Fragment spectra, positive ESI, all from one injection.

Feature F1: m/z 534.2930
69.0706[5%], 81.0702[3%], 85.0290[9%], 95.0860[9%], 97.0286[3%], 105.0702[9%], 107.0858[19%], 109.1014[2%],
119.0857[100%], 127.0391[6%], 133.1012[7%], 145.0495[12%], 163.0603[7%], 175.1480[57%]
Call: C25H44NO11+; most likely C25H40O11 as [M+NH4]+. No structure assigned. Estimated probability 0.95. RT 330 s.
Peaks:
  69.0706 = C5H9+
  85.0290 = C4H5O2+
  95.0860 = C7H11+
  105.0702 = C8H9+
  107.0858 = C8H11+
  119.0857 = C9H11+
  127.0391 = C6H7O3+
  133.1012 = C10H13+
  145.0495 = C6H9O4+
  163.0603 = C6H11O5+
  175.1480 = C13H19+

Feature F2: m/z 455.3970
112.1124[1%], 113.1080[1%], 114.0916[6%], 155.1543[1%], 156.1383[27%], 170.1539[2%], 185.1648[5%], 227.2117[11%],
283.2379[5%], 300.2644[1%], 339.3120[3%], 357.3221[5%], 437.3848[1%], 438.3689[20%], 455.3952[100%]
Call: C25H51N4O3+; most likely C25H50N4O3 as [M+H]+. No structure assigned. Estimated probability 0.93. RT 333 s.
Peaks:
  114.0916 = C6H12NO+
  156.1383 = C9H18NO+
  170.1539 = C10H20NO+
  185.1648 = C10H21N2O+
  227.2117 = C13H27N2O+
  283.2379 = C16H31N2O2+
  300.2644 = C16H34N3O2+
  339.3120 = C19H39N4O+
  357.3221 = C19H41N4O2+ loss of C6H10O
  437.3848 = C25H49N4O2+ loss of H2O
  438.3689 = C25H48N3O3+ loss of NH3
  455.3952 = precursor

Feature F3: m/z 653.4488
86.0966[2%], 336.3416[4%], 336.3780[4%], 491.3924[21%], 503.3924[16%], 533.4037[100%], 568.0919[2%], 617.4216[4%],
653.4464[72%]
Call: Unassigned. RT 335 s.

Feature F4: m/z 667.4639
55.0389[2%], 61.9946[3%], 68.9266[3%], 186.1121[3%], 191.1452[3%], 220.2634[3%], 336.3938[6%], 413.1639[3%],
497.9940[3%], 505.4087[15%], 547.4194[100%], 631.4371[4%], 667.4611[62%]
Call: No confident match or formula. RT 344 s.

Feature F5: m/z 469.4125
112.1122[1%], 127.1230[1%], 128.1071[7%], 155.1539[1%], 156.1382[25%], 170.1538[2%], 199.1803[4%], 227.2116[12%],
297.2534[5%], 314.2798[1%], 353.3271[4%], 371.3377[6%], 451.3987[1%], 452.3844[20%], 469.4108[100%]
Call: C26H53N4O3+; most likely C26H52N4O3 as [M+H]+. No structure assigned. Estimated probability 0.99. RT 346 s.
Peaks:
  112.1122 = C7H14N+
  128.1071 = C7H14NO+
  156.1382 = C9H18NO+
  170.1538 = C10H20NO+
  199.1803 = C11H23N2O+
  227.2116 = C13H27N2O+
  297.2534 = C17H33N2O2+
  314.2798 = C17H36N3O2+
  353.3271 = C20H41N4O+
  371.3377 = C20H43N4O2+ loss of C6H10O
  452.3844 = C26H50N3O3+ loss of NH3
  469.4108 = precursor

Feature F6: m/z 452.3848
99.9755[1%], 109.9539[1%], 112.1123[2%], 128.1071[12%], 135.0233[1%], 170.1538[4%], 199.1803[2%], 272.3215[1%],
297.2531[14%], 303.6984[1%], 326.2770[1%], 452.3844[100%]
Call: The ion is C26H50N3O3+. This ion alone may not settle the call. Estimated probability 0.97. RT 346 s.
Peaks:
  112.1123 = C7H14N+
  128.1071 = C7H14NO+
  170.1538 = C10H20NO+
  199.1803 = C11H23N2O+
  297.2531 = C17H33N2O2+
  452.3844 = precursor

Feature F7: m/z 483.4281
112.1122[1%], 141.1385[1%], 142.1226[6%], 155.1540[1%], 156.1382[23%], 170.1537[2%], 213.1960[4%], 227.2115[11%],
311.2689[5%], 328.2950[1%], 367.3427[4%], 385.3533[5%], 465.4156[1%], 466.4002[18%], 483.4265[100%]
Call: C27H55N4O3+; most likely C27H54N4O3 as [M+H]+. No structure assigned. Estimated probability 0.99. RT 359 s.
Peaks:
  112.1122 = C7H14N+
  142.1226 = C8H16NO+
  156.1382 = C9H18NO+
  170.1537 = C10H20NO+
  213.1960 = C12H25N2O+
  227.2115 = C13H27N2O+
  311.2689 = C18H35N2O2+
  328.2950 = C18H38N3O2+
  367.3427 = C21H43N4O+
  385.3533 = C21H45N4O2+ loss of C6H10O
  465.4156 = C27H53N4O2+ loss of H2O
  466.4002 = C27H52N3O3+ loss of NH3
  483.4265 = precursor

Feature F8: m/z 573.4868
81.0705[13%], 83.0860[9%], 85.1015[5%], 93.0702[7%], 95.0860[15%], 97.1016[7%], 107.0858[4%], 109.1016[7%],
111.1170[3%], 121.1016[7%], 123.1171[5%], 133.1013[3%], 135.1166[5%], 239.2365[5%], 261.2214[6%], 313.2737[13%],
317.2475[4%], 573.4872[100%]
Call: The ion is C35H66NaO4+. This ion alone may not settle the call. Estimated probability 0.98. RT 441 s.
Peaks:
  81.0705 = C6H9+
  83.0860 = C6H11+
  85.1015 = C6H13+
  93.0702 = C7H9+
  95.0860 = C7H11+
  97.1016 = C7H13+
  107.0858 = C8H11+
  109.1016 = C8H13+
  111.1170 = C8H15+
  121.1016 = C9H13+
  123.1171 = C9H15+
  133.1013 = C10H13+
  135.1166 = C10H15+
  239.2365 = C16H31O+
  261.2214 = C18H29O+
  313.2737 = C19H37O3+
  573.4872 = precursor

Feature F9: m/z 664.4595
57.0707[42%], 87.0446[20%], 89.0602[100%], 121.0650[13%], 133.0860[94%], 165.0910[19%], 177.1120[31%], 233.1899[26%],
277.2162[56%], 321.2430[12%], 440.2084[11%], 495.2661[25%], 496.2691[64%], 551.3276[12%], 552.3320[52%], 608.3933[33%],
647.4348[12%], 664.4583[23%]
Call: The ion is C34H66NO11+. Estimated probability 1.00. RT 486 s.
Peaks:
  57.0707 = C4H9+
  87.0446 = C4H7O2+
  89.0602 = C4H9O2+
  121.0650 = C8H9O+
  133.0860 = C6H13O3+
  165.0910 = C10H13O2+
  177.1120 = C8H17O4+
  233.1899 = C16H25O+
  277.2162 = C18H29O2+
  321.2430 = C20H33O3+
  647.4348 = C34H63O11+ loss of NH3
  664.4583 = precursor

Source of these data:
Organism: Lathyrus oleraceus
MS platform: Orbitrap Fusion
Study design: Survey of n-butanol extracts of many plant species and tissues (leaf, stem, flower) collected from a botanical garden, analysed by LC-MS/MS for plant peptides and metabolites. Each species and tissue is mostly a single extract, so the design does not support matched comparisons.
Setting: botanical garden, adult live plants
Study: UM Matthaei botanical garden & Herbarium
Keywords: Plant peptides
